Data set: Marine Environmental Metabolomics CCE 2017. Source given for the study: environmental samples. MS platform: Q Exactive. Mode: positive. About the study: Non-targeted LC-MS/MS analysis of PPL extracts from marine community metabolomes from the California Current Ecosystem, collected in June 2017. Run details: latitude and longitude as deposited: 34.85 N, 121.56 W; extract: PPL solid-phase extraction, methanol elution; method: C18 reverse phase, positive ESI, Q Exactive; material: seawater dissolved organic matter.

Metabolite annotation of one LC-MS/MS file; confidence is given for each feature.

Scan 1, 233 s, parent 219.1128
(132.0808,7) = C9H10N+ (loss of C3H5NO2); (159.0918,60) = C10H11N2+ (loss of C2H4O2); (160.0758,100) = C10H10NO+ (loss of C2H5NO); (177.1023,33) = C10H13N2O+ (loss of C2H2O); (201.1025,15) = C12H13N2O+ (loss of H2O)
(201.1391,4); (202.0863,14) = C12H12NO2+ (loss of NH3); (219.1141,15) = C12H15N2O2+ (precursor)
ID: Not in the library, but it fragments like C5:0 Serotonin (CCCCC(=O)NCCc1c[nH]c2ccc(O)cc12) offset by -42.0470 = -C3H6. That gives C12H14N2O2 ([M+H]+). The formula is firmer than the structure.

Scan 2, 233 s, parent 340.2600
(88.0393,4) = C3H6NO2+; (100.1121,34) = C6H14N+; (114.0914,7) = C6H12NO+; (126.0913,4) = C7H12NO+; (180.1384,6) = C11H18NO+
(196.1697,12) = C12H22NO+; (209.1651,8) = C12H21N2O+; (210.1493,6) = C12H20NO2+; (213.1962,34) = C12H25N2O+; (223.1442,5) = C12H19N2O2+
(226.1918,9) = C12H24N3O+; (276.1241,4); (294.1339,3); (304.1191,3); (322.1294,10)
(322.2487,75) = C18H32N3O2+ (loss of H2O); (340.2594,100) = C18H34N3O3+ (precursor)
ID: Ion C18H34N3O3+, likely [M+H]+ of C18H33N3O3; structure open. Likely class: Lactams.
Chance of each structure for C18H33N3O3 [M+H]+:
  O=C1CCCCCNC(=O)CCCCC(=O)NCCCCCCN1 (in silico) 17%
  O=C1CCCCCNC(=O)CCCCCNC(=O)CCCCCN1 12%
  none of these 71%

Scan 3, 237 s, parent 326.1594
(80.0496,21) = C5H6N+; (95.0855,8) = C7H11+; (106.0651,26) = C7H8N+; (108.0807,11) = C7H10N+; (126.0549,7) = C6H8NO2+
(140.0705,10) = C7H10NO2+; (157.1011,7) = C12H13+; (161.0961,9) = C11H13O+; (166.0862,49) = C9H12NO2+; (174.1277,14) = C12H16N+
(175.1117,10) = C12H15O+; (181.1096,12) = C10H15NO2+•; (185.0960,8) = C13H13O+; (202.1225,75) = C13H16NO+; (203.1065,12) = C13H15O2+
(206.1175,15) = C12H16NO2+; (212.0914,51) = C10H14NO4+; (217.1224,12) = C14H17O2+; (220.1333,18) = C13H18NO2+; (230.1175,25) = C14H16NO2+ (loss of C2H8O4)
(234.1486,7) = C14H20NO2+ (loss of C2H4O4); (235.1329,7) = C14H19O3+ (loss of C2H5NO3); (248.1279,17) = C14H18NO3+ (loss of C2H6O3); (262.1434,83) = C15H20NO3+ (loss of CH2O2 + H2O); (276.1225,12) = C15H18NO4+ (loss of CH6O2)
(280.1538,100) = C15H22NO4+ (loss of CH2O2); (308.1482,40) = C16H22NO5+ (loss of H2O); (326.1596,88) = C16H24NO6+ (precursor)
ID: Ion C16H24NO6+, likely [M+H]+ of C16H23NO6; structure open. Likely class: Carboxylic acids and derivatives.

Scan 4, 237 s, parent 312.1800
(80.0496,21) = C5H6N+; (95.0855,18) = C7H11+; (105.0699,19) = C8H9+; (107.0857,13) = C8H11+; (109.1013,30) = C8H13+
(119.0856,36) = C9H11+; (132.0808,16) = C9H10N+; (133.1013,20); (147.0804,24) = C10H11O+; (147.1169,57) = C11H15+
(152.0708,15) = C8H10NO2+; (161.0961,20) = C11H13O+; (161.1325,24) = C12H17+; (175.1118,13) = C12H15O+; (178.0861,31) = C10H12NO2+
(189.1275,31) = C13H17O+; (192.1017,22) = C11H14NO2+; (193.1222,13) = C12H17O2+; (202.1224,19) = C13H16NO+; (220.1331,20) = C13H18NO2+ (loss of C3H8O3)
(221.1538,41) = C14H21O2+ (loss of C2H5NO3); (238.1077,45) = C12H16NO4+ (loss of C4H10O); (248.1281,38) = C14H18NO3+ (loss of C2H8O2); (248.1645,34) = C15H22NO2+ (loss of CH2O2 + H2O); (266.1385,75) = C14H20NO4+ (loss of C2H6O)
(294.0977,15); (294.1340,34); (294.1696,100) = C16H24NO4+ (loss of H2O)
ID: Composition C16H26NO5+; not identified further.

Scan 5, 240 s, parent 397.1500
(109.0648,27) = C7H9O+; (173.0958,28) = C12H13O+; (177.0906,26) = C11H13O2+; (201.0910,26) = C13H13O2+; (203.1061,29) = C13H15O2+
(213.0920,35) = C14H13O2+; (217.1230,32) = C14H17O2+; (227.1075,48) = C15H15O2+; (241.1228,35) = C16H17O2+; (243.1378,28) = C16H19O2+
(255.1021,38) = C16H15O3+; (259.0959,31) = C15H15O4+; (269.1173,40) = C17H17O3+; (271.1323,32) = C17H19O3+; (273.1122,43) = C16H17O4+
(287.0923,27) = C16H15O5+; (287.1276,56) = C17H19O4+; (297.1113,26) = C18H17O4+; (305.1379,40) = C17H21O5+ (loss of C2H4O4); (315.1221,94) = C18H19O5+ (loss of CH6O4)
(319.1180,38) = C17H19O6+ (loss of C2H6O3); (333.0971,36) = C17H17O7+ (loss of C2H8O2); (333.1340,100) = C18H21O6+ (loss of CH2O2 + H2O); (343.1184,37) = C19H19O6+ (loss of 3 H2O); (351.1440,38) = C18H23O7+ (loss of CH2O2)
(361.1290,82) = C19H21O7+ (loss of 2 H2O); (379.1418,83); (397.1484,59) = C19H25O9+ (precursor)
ID: Ion C19H25O9+, likely [M+H]+ of C19H24O9; structure open.

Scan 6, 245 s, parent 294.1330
(88.0394,23) = C3H6NO2+; (95.0857,6) = C7H11+; (107.0854,6) = C8H11+; (109.0649,38) = C7H9O+; (119.0853,5) = C9H11+
(147.0804,6) = C10H11O+; (159.0805,6) = C11H11O+; (161.0956,10) = C11H13O+; (175.0753,7) = C11H11O2+; (188.1063,5) = C12H14NO+
(193.0859,8) = C11H13O3+; (202.1229,7) = C13H16NO+ (loss of C2H4O4); (207.1018,14) = C12H15O3+ (loss of C3H5NO2); (216.1025,6) = C13H14NO2+ (loss of C2H6O3); (230.0826,6)
(230.1188,9); (232.1336,6) = C14H18NO2+ (loss of CH2O3); (234.1121,10) = C13H16NO3+ (loss of C2H4O2); (248.0925,8) = C13H14NO4+ (loss of C2H6O); (248.1276,35) = C14H18NO3+ (loss of CH2O2)
(250.1800,6); (258.1128,3) = C15H16NO3+ (loss of 2 H2O); (262.1033,11); (276.0866,12); (276.1231,24) = C15H18NO4+ (loss of H2O)
(276.1600,10); (276.1960,8); (294.1336,100) = C15H20NO5+ (precursor)
ID: Composition C15H20NO5+; not identified further.

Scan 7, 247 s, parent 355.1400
(157.1011,37) = C12H13+; (159.0808,40) = C11H11O+; (159.1167,31) = C12H15+; (161.0963,47) = C11H13O+; (173.0958,39) = C12H13O+
(175.1114,34) = C12H15O+; (185.0965,38) = C13H13O+; (187.1116,38) = C13H15O+; (189.0911,49) = C12H13O2+; (199.1122,33) = C14H15O+
(203.1061,52) = C13H15O2+; (213.0911,32) = C14H13O2+; (217.1221,35) = C14H17O2+; (227.1078,50); (229.1230,53) = C15H17O2+
(231.1018,56) = C14H15O3+; (245.1169,73) = C15H17O3+; (259.0952,36); (263.1265,38); (273.1115,87) = C16H17O4+ (loss of CH6O4)
(273.1483,30); (291.1223,100) = C16H19O5+ (loss of CH2O2 + H2O); (301.1066,43) = C17H17O5+ (loss of 3 H2O); (309.1315,50); (319.1177,92) = C17H19O6+ (loss of 2 H2O)
(319.1538,31); (337.1297,87); (355.1393,49) = C17H23O8+ (precursor)
ID: Ion C17H23O8+, likely [M+H]+ of C17H22O8; structure open.

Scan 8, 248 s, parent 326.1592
(80.0496,20) = C5H6N+; (88.0393,6) = C3H6NO2+; (94.0651,4) = C6H8N+; (95.0855,14) = C7H11+; (119.0855,6) = C9H11+
(133.1011,12); (140.0705,14) = C7H10NO2+; (145.1010,5); (147.1167,6) = C11H15+; (161.0961,13) = C11H13O+
(166.0862,14) = C9H12NO2+; (174.1276,7) = C12H16N+; (175.1117,16) = C12H15O+; (177.0909,4) = C11H13O2+; (202.1225,19) = C13H16NO+
(203.1065,12) = C13H15O2+; (205.1223,8) = C13H17O2+; (206.1175,5) = C12H16NO2+; (207.1381,17) = C13H19O2+; (212.0913,5) = C10H14NO4+
(220.1332,9) = C13H18NO2+; (230.1175,7) = C14H16NO2+ (loss of C2H8O4); (234.1488,9) = C14H20NO2+ (loss of C2H4O4); (248.1278,9) = C14H18NO3+ (loss of C2H6O3); (262.1434,17) = C15H20NO3+ (loss of CH2O2 + H2O)
(280.1539,100) = C15H22NO4+ (loss of CH2O2); (308.1484,5) = C16H22NO5+ (loss of H2O); (326.1595,80) = C16H24NO6+ (precursor)
ID: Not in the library, but it fragments like 3-Pyrrolidineacetic acid, 2-carboxy-4-[(1Z,3E,5R)-5-carboxy-1-methyl-1,3-hexadien-1-yl]-, (2S,3S,4S)- (CC(=CC=CC(C)C(=O)O)C1CNC(C(=O)O)C1CC(=O)O) offset by +14.0157 = +CH2. So [M+H]+ of C16H23NO6. Most simply one more CH2 (methylated form or homolog), position undetermined.

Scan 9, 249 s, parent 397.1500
(171.1167,29) = C13H15+; (173.0959,35) = C12H13O+; (199.1117,33) = C14H15O+; (213.0918,29) = C14H13O2+; (215.1067,32) = C14H15O2+
(217.1220,29) = C14H17O2+; (227.1074,45) = C15H15O2+; (229.1229,29) = C15H17O2+; (241.1230,34) = C16H17O2+; (243.1024,29) = C15H15O3+
(243.1381,29) = C16H19O2+; (245.1171,45) = C15H17O3+; (255.1013,32) = C16H15O3+; (259.1319,29) = C16H19O3+; (269.1168,42) = C17H17O3+
(271.1325,33) = C17H19O3+; (273.1120,48) = C16H17O4+; (287.1275,58) = C17H19O4+; (291.1258,36); (297.1116,36) = C18H17O4+
(315.1223,100) = C18H19O5+ (loss of CH6O4); (315.1579,30); (333.1342,75) = C18H21O6+ (loss of CH2O2 + H2O); (343.1177,36) = C19H19O6+ (loss of 3 H2O); (351.1480,49)
(361.1291,69) = C19H21O7+ (loss of 2 H2O); (379.1401,67) = C19H23O8+ (loss of H2O); (397.1471,60) = C19H25O9+ (precursor)
ID: Ion C19H25O9+, likely [M+H]+ of C19H24O9; structure open.

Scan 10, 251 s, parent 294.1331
(83.0493,4) = C5H7O+; (88.0394,19) = C3H6NO2+; (109.0649,12) = C7H9O+; (119.0857,4) = C9H11+; (124.0761,5) = C7H10NO+
(128.0817,8); (138.0916,14) = C8H12NO+; (139.0394,8) = C7H7O3+; (147.0805,4) = C10H11O+; (150.0914,54) = C9H12NO+
(165.0915,5) = C10H13O2+; (188.1062,7) = C12H14NO+; (202.1222,11) = C13H16NO+ (loss of C2H4O4); (207.1020,13) = C12H15O3+ (loss of C3H5NO2); (220.0972,5) = C12H14NO3+ (loss of C3H6O2)
(230.1171,17) = C14H16NO2+ (loss of CH2O2 + H2O); (230.1524,7); (234.1125,8) = C13H16NO3+ (loss of C2H4O2); (248.0941,5); (248.1267,13)
(248.2017,5); (258.1117,63) = C15H16NO3+ (loss of 2 H2O); (262.1079,4) = C14H16NO4+ (loss of CH4O); (276.0902,6); (276.1231,100) = C15H18NO4+ (loss of H2O)
(276.1590,20); (276.1950,5); (294.1336,65) = C15H20NO5+ (precursor)
ID: Ion C15H20NO5+, likely [M+H]+ of C15H19NO5; structure open.

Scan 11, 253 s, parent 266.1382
(95.0855,25) = C7H11+; (105.0699,8) = C8H9+; (119.0855,10) = C9H11+; (121.1011,5) = C9H13+; (131.0855,6) = C10H11+
(133.1012,55); (147.1168,17) = C11H15+; (148.1201,11); (150.1358,6); (152.0708,8) = C8H10NO2+
(157.1018,8) = C12H13+; (174.1269,9) = C12H16N+ (loss of C2H4O4); (175.1117,21) = C12H15O+ (loss of C2H5NO3); (178.0864,5) = C10H12NO2+ (loss of C4H8O2); (185.0959,5) = C13H13O+ (loss of CH7NO3)
(191.1065,6) = C12H15O2+ (loss of C2H5NO2); (193.1225,65) = C12H17O2+ (loss of C2H3NO2); (202.1229,5) = C13H16NO+ (loss of CH2O2 + H2O); (203.1063,8) = C13H15O2+ (loss of CH5NO2); (206.0806,7) = C11H12NO3+ (loss of C3H8O)
(206.1185,6) = C12H16NO2+ (loss of C2H4O2); (220.0980,8); (220.1330,32) = C13H18NO2+ (loss of CH2O2); (238.1443,5) = C13H20NO3+ (loss of CO); (248.0920,17)
(248.1269,17); (249.1324,22); (266.1384,100) = C14H20NO4+ (precursor)
ID: Composition C14H20NO4+; not identified further.

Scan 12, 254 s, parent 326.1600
(80.0496,15) = C5H6N+; (95.0855,21) = C7H11+; (114.0914,31) = C6H12NO+; (115.0948,15); (119.0855,8) = C9H11+
(131.1179,29); (132.1215,16); (133.1012,15); (140.0705,11) = C7H10NO2+; (147.1172,8) = C11H15+
(161.0962,17) = C11H13O+; (166.0862,13) = C9H12NO2+; (175.1117,23) = C12H15O+; (202.1225,22) = C13H16NO+; (203.1068,20) = C13H15O2+
(205.1222,8) = C13H17O2+; (207.1381,14) = C13H19O2+; (220.1330,11) = C13H18NO2+; (230.1176,11) = C14H16NO2+ (loss of C2H8O4); (234.1485,9) = C14H20NO2+ (loss of C2H4O4)
(248.1275,20) = C14H18NO3+ (loss of C2H6O3); (258.1885,8); (262.1432,18) = C15H20NO3+ (loss of CH2O2 + H2O); (280.1537,84) = C15H22NO4+ (loss of CH2O2); (294.1296,8)
(308.1133,13); (308.1489,17) = C16H22NO5+ (loss of H2O); (326.1597,100) = C16H24NO6+ (precursor)
ID: Ion C16H24NO6+, likely [M+H]+ of C16H23NO6; structure open. Likely class: Carboxylic acids and derivatives.

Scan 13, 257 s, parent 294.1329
(88.0394,40) = C3H6NO2+; (105.0697,4) = C8H9+; (109.0650,23) = C7H9O+; (119.0857,7) = C9H11+; (145.1006,7)
(147.0802,8) = C10H11O+; (159.1172,3) = C12H15+; (161.0965,3) = C11H13O+; (163.0867,9); (188.1069,3) = C12H14NO+
(192.1012,5) = C11H14NO2+; (202.1222,3) = C13H16NO+ (loss of C2H4O4); (204.1022,4) = C12H14NO2+ (loss of C3H6O3); (207.1015,22) = C12H15O3+ (loss of C3H5NO2); (217.0973,9)
(230.1203,3); (234.1131,8) = C13H16NO3+ (loss of C2H4O2); (248.0919,6) = C13H14NO4+ (loss of C2H6O); (248.1275,20) = C14H18NO3+ (loss of CH2O2); (249.1282,4)
(250.1797,4); (258.1131,4) = C15H16NO3+ (loss of 2 H2O); (262.1055,6); (276.0878,13); (276.1236,24) = C15H18NO4+ (loss of H2O)
(276.1600,19); (276.1944,4); (294.1340,100) = C15H20NO5+ (precursor)
ID: Composition C15H20NO5+; not identified further.

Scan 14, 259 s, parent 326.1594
(80.0495,13) = C5H6N+; (88.0392,15) = C3H6NO2+; (95.0854,59) = C7H11+; (119.0854,16) = C9H11+; (126.0547,10) = C6H8NO2+
(133.1010,17); (147.0802,9) = C10H11O+; (147.1165,9) = C11H15+; (152.0704,12) = C8H10NO2+; (155.1064,11) = C9H15O2+
(157.1010,10) = C12H13+; (161.0959,28) = C11H13O+; (165.0908,11) = C10H13O2+; (175.1115,46) = C12H15O+; (191.1064,11) = C12H15O2+
(193.1221,26) = C12H17O2+; (202.1223,27) = C13H16NO+; (203.1063,39) = C13H15O2+; (220.1330,13) = C13H18NO2+; (221.1170,8) = C13H17O3+
(230.1173,16) = C14H16NO2+ (loss of C2H8O4); (234.1486,8) = C14H20NO2+ (loss of C2H4O4); (248.1277,30) = C14H18NO3+ (loss of C2H6O3); (266.1380,17) = C14H20NO4+ (loss of C2H4O2); (280.1536,62) = C15H22NO4+ (loss of CH2O2)
(294.1326,13) = C15H20NO5+ (loss of CH4O); (308.1481,9) = C16H22NO5+ (loss of H2O); (326.1592,100) = C16H24NO6+ (precursor)
ID: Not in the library, but it fragments like 3-Pyrrolidineacetic acid, 2-carboxy-4-[(1Z,3E,5R)-5-carboxy-1-methyl-1,3-hexadien-1-yl]-, (2S,3S,4S)- (CC(=CC=CC(C)C(=O)O)C1CNC(C(=O)O)C1CC(=O)O) offset by +14.0157 = +CH2. Ion C16H24NO6+, neutral C16H23NO6. Probably one more CH2 (methylated form or homolog); the site is not known. The formula is firmer than the structure.

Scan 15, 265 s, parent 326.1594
(80.0496,9) = C5H6N+; (88.0393,8) = C3H6NO2+; (95.0855,35) = C7H11+; (119.0855,10) = C9H11+; (126.0550,7) = C6H8NO2+
(133.1011,10); (152.0706,13) = C8H10NO2+; (155.1067,7) = C9H15O2+; (157.1013,7) = C12H13+; (161.0961,18) = C11H13O+
(165.0911,6) = C10H13O2+; (175.1117,28) = C12H15O+; (191.1066,8) = C12H15O2+; (193.1223,16) = C12H17O2+; (198.0761,11) = C9H12NO4+
(202.1225,23) = C13H16NO+; (203.1065,30) = C13H15O2+; (220.1332,9) = C13H18NO2+; (221.1172,6) = C13H17O3+; (230.1175,14) = C14H16NO2+ (loss of C2H8O4)
(234.1489,7) = C14H20NO2+ (loss of C2H4O4); (248.1279,31) = C14H18NO3+ (loss of C2H6O3); (266.1384,14) = C14H20NO4+ (loss of C2H4O2); (276.1225,8) = C15H18NO4+ (loss of CH6O2); (280.1538,59) = C15H22NO4+ (loss of CH2O2)
(294.1329,14) = C15H20NO5+ (loss of CH4O); (308.1486,10) = C16H22NO5+ (loss of H2O); (326.1595,100) = C16H24NO6+ (precursor)
ID: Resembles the [M+H]+ spectrum of 3-Pyrrolidineacetic acid, 2-carboxy-4-[(1Z,3E,5R)-5-carboxy-1-methyl-1,3-hexadien-1-yl]-, (2S,3S,4S)- (CC(=CC=CC(C)C(=O)O)C1CNC(C(=O)O)C1CC(=O)O, m/z 312.1442); the precursor differs by +CH2. Ion C16H24NO6+, neutral C16H23NO6. Most simply one more CH2 (methylated form or homolog), position undetermined. The scaffold is a hypothesis.

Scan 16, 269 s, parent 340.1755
(80.0496,8) = C5H6N+; (88.0393,43) = C3H6NO2+; (95.0855,19) = C7H11+; (119.0854,7) = C9H11+; (123.0804,8) = C8H11O+
(133.1011,7); (161.0965,7) = C11H13O+; (166.0861,13) = C9H12NO2+; (174.1278,8) = C12H16N+; (175.1120,14) = C12H15O+
(202.1227,35) = C13H16NO+; (203.1069,16) = C13H15O2+; (220.1336,10) = C13H18NO2+; (226.1079,8) = C11H16NO4+; (230.1170,16) = C14H16NO2+
(248.1273,15) = C14H18NO3+ (loss of C3H8O3); (262.1437,27) = C15H20NO3+ (loss of C2H6O3); (276.1245,12); (280.1537,56) = C15H22NO4+ (loss of C2H4O2); (294.1355,8)
(294.1698,11) = C16H24NO4+ (loss of CH2O2); (304.1195,7); (305.1378,10) = C17H21O5+ (loss of H2O + NH3); (308.1116,8); (308.1497,7) = C16H22NO5+ (loss of CH4O)
(322.1290,25); (322.1656,19) = C17H24NO5+ (loss of H2O); (340.1764,100) = C17H26NO6+ (precursor)
ID: Ion C17H26NO6+, likely [M+H]+ of C17H25NO6; structure open. Likely class: Carboxylic acids and derivatives.

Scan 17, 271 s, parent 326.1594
(80.0497,8) = C5H6N+; (88.0393,6) = C3H6NO2+; (95.0855,27) = C7H11+; (119.0856,8) = C9H11+; (126.0551,6) = C6H8NO2+
(133.1011,8); (147.0805,6) = C10H11O+; (147.1169,5) = C11H15+; (152.0707,8) = C8H10NO2+; (155.1065,6) = C9H15O2+
(157.1013,5) = C12H13+; (161.0962,13) = C11H13O+; (165.0912,6) = C10H13O2+; (175.1118,27) = C12H15O+; (193.1223,15) = C12H17O2+
(198.0760,6) = C9H12NO4+; (202.1226,16) = C13H16NO+; (203.1067,26) = C13H15O2+; (220.1331,9) = C13H18NO2+; (230.1176,13) = C14H16NO2+ (loss of C2H8O4)
(234.1486,6) = C14H20NO2+ (loss of C2H4O4); (248.1280,25) = C14H18NO3+ (loss of C2H6O3); (266.1386,13) = C14H20NO4+ (loss of C2H4O2); (276.1228,9) = C15H18NO4+ (loss of CH6O2); (280.1540,40) = C15H22NO4+ (loss of CH2O2)
(294.1329,14) = C15H20NO5+ (loss of CH4O); (308.1489,10) = C16H22NO5+ (loss of H2O); (326.1596,100) = C16H24NO6+ (precursor)
ID: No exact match. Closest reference: 3-Pyrrolidineacetic acid, 2-carboxy-4-[(1Z,3E,5R)-5-carboxy-1-methyl-1,3-hexadien-1-yl]-, (2S,3S,4S)-, CC(=CC=CC(C)C(=O)O)C1CNC(C(=O)O)C1CC(=O)O ([M+H]+ 312.1442), shifted by +14.0157 (+CH2). That gives C16H23NO6 ([M+H]+). Reads as one more CH2 (methylated form or homolog). The formula is firmer than the structure.

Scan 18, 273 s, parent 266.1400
(80.0496,11) = C5H6N+; (91.0542,5) = C7H7+; (93.0699,8) = C7H9+; (95.0857,13) = C7H11+; (105.0699,8) = C8H9+
(119.0856,15) = C9H11+; (126.0548,15) = C6H8NO2+; (133.1012,17); (145.1012,6); (147.1167,8) = C11H15+
(152.0706,7) = C8H10NO2+; (157.1015,8) = C12H13+; (161.0962,11) = C11H13O+; (174.1280,6) = C12H16N+ (loss of C2H4O4); (175.1117,10) = C12H15O+ (loss of C2H5NO3)
(176.1071,7) = C11H14NO+ (loss of C3H6O3); (192.1017,8) = C11H14NO2+ (loss of C3H6O2); (193.1220,9) = C12H17O2+ (loss of C2H3NO2); (202.1219,11) = C13H16NO+ (loss of CH2O2 + H2O); (203.1064,9) = C13H15O2+ (loss of CH5NO2)
(206.0819,7) = C11H12NO3+ (loss of C3H8O); (206.1177,9) = C12H16NO2+ (loss of C2H4O2); (220.0976,9) = C12H14NO3+ (loss of C2H6O); (220.1331,65) = C13H18NO2+ (loss of CH2O2); (230.0810,8)
(248.0913,38); (248.1279,26) = C14H18NO3+ (loss of H2O); (266.1386,100) = C14H20NO4+ (precursor)
ID: Composition C14H20NO4+; not identified further.

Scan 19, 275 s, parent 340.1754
(80.0496,25) = C5H6N+; (88.0393,27) = C3H6NO2+; (94.0651,4) = C6H8N+; (95.0855,15) = C7H11+; (102.0549,7) = C4H8NO2+
(119.0854,5) = C9H11+; (133.1011,4); (140.0705,16) = C7H10NO2+; (145.1011,6); (157.1011,5) = C12H13+
(161.0960,10) = C11H13O+; (166.0862,16) = C9H12NO2+; (174.1276,7) = C12H16N+; (175.1117,7) = C12H15O+; (177.0910,6) = C11H13O2+
(202.1225,17) = C13H16NO+; (203.1064,7) = C13H15O2+; (205.1223,10) = C13H17O2+; (206.1173,5) = C12H16NO2+; (207.1385,6) = C13H19O2+
(220.1332,11) = C13H18NO2+; (230.1175,7) = C14H16NO2+; (234.1487,10) = C14H20NO2+; (248.1278,6) = C14H18NO3+ (loss of C3H8O3); (262.1434,18) = C15H20NO3+ (loss of C2H6O3)
(280.1538,95) = C15H22NO4+ (loss of C2H4O2); (294.1691,9) = C16H24NO4+ (loss of CH2O2); (340.1756,100) = C17H26NO6+ (precursor)
ID: Ion C17H26NO6+, likely [M+H]+ of C17H25NO6; structure open. Likely class: Carboxylic acids and derivatives.

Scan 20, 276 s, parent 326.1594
(80.0497,8) = C5H6N+; (88.0395,10) = C3H6NO2+; (95.0856,30) = C7H11+; (119.0856,13) = C9H11+; (133.1010,11)
(138.0550,15) = C7H8NO2+; (152.0702,8) = C8H10NO2+; (155.1068,7) = C9H15O2+; (157.1015,9) = C12H13+; (161.0964,15) = C11H13O+
(175.1118,26) = C12H15O+; (191.1068,8) = C12H15O2+; (193.1224,18) = C12H17O2+; (202.1225,20) = C13H16NO+; (203.1068,33) = C13H15O2+
(205.1226,10) = C13H17O2+; (220.1337,10) = C13H18NO2+; (230.1169,12) = C14H16NO2+ (loss of C2H8O4); (248.1281,22) = C14H18NO3+ (loss of C2H6O3); (262.1405,8)
(266.1379,12) = C14H20NO4+ (loss of C2H4O2); (280.1537,48) = C15H22NO4+ (loss of CH2O2); (291.1218,12); (294.1327,11) = C15H20NO5+ (loss of CH4O); (308.1125,13)
(308.1487,16) = C16H22NO5+ (loss of H2O); (309.1326,9); (326.1584,100) = C16H24NO6+ (precursor)
ID: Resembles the [M+H]+ spectrum of 3-Pyrrolidineacetic acid, 2-carboxy-4-[(1Z,3E,5R)-5-carboxy-1-methyl-1,3-hexadien-1-yl]-, (2S,3S,4S)- (CC(=CC=CC(C)C(=O)O)C1CNC(C(=O)O)C1CC(=O)O, m/z 312.1442); the precursor differs by +CH2. Likely C16H23NO6, observed as [M+H]+. The formula is firmer than the structure.

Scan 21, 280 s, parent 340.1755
(80.0497,10) = C5H6N+; (88.0394,59) = C3H6NO2+; (95.0855,29) = C7H11+; (102.0550,10) = C4H8NO2+; (119.0855,6) = C9H11+
(126.0549,8) = C6H8NO2+; (145.1013,4); (146.0964,4) = C10H12N+; (152.0706,8) = C8H10NO2+; (155.1067,7) = C9H15O2+
(157.1012,7) = C12H13+; (161.0961,12) = C11H13O+; (173.0962,4) = C12H13O+; (175.1117,12) = C12H15O+; (191.1067,9) = C12H15O2+
(193.1224,7) = C12H17O2+; (202.1226,17) = C13H16NO+; (203.1065,12) = C13H15O2+; (220.1333,8) = C13H18NO2+; (221.1175,4) = C13H17O3+
(230.1176,10) = C14H16NO2+; (234.1489,7) = C14H20NO2+; (248.1279,14) = C14H18NO3+ (loss of C3H8O3); (262.1436,10) = C15H20NO3+ (loss of C2H6O3); (280.1539,55) = C15H22NO4+ (loss of C2H4O2)
(308.1486,6) = C16H22NO5+ (loss of CH4O); (322.1648,7) = C17H24NO5+ (loss of H2O); (340.1757,100) = C17H26NO6+ (precursor)
ID: Ion C17H26NO6+, likely [M+H]+ of C17H25NO6; structure open. Likely class: Carboxylic acids and derivatives.

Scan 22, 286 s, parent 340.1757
(80.0488,12) = C5H6N+; (88.0394,34) = C3H6NO2+; (95.0856,19) = C7H11+; (102.0550,7) = C4H8NO2+; (108.0808,7) = C7H10N+
(119.0855,5) = C9H11+; (146.0962,5) = C10H12N+; (152.0705,6) = C8H10NO2+; (157.1013,6) = C12H13+; (161.0962,9) = C11H13O+
(166.0861,8) = C9H12NO2+; (174.1278,8) = C12H16N+; (175.1119,9) = C12H15O+; (181.1098,8); (191.1068,5) = C12H15O2+
(202.1226,45) = C13H16NO+; (203.1064,8) = C13H15O2+; (206.1177,10) = C12H16NO2+; (220.1334,15) = C13H18NO2+; (230.1176,14) = C14H16NO2+
(234.1487,8) = C14H20NO2+; (248.1279,11) = C14H18NO3+ (loss of C3H8O3); (262.1436,30) = C15H20NO3+ (loss of C2H6O3); (280.1540,78) = C15H22NO4+ (loss of C2H4O2); (290.1384,5) = C16H20NO4+ (loss of CH6O2)
(308.1490,5) = C16H22NO5+ (loss of CH4O); (322.1660,12) = C17H24NO5+ (loss of H2O); (340.1765,100) = C17H26NO6+ (precursor)
ID: Ion C17H26NO6+, likely [M+H]+ of C17H25NO6; structure open. Likely class: Carboxylic acids and derivatives.
